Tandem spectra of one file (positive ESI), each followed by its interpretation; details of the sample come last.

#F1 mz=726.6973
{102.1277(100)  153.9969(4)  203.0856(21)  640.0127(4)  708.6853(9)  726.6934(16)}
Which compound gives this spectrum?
Ion formula probably C45H92NO5+. Confidence 0.62. Eluted at 565 s. CE 21.
Peaks:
102.1277: C6H16N+
708.6853: C45H90NO4+
726.6934: C45H92NO5+ (precursor)

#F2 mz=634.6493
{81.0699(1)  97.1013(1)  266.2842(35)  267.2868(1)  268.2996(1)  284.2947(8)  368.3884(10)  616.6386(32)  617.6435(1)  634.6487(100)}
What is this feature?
Composition C42H84NO2+; not identified further. Confidence 1.00. Eluted at 566 s. CE 21.
Peaks:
266.2842: C18H36N+
284.2947: C18H38NO+
368.3884: C24H50NO+
616.6386: C42H82NO+
634.6487: C42H84NO2+ (precursor)

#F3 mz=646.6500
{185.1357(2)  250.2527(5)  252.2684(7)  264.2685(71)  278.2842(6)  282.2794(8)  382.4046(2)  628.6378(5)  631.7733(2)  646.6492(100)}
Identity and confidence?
Composition C43H84NO2+; not identified further. Likely class: Sphingolipids. Confidence 1.00. Eluted at 573 s. CE 21.
Peaks:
250.2527: C17H32N+
252.2684: C17H34N+
264.2685: C18H34N+
278.2842: C19H36N+
282.2794: C18H36NO+
628.6378: C43H82NO+
646.6492: C43H84NO2+ (precursor)

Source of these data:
Species: Homo sapiens; human cytomegalovirus
MS platform: Thermo Orbitrap Exploris 240
Method: positive mode, reversed phase C18
Time: 72 hours post infection
Material: cultured primary fibroblast cells
Strain: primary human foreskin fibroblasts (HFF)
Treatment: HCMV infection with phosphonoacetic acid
Dose: 100 ug/mL
Study: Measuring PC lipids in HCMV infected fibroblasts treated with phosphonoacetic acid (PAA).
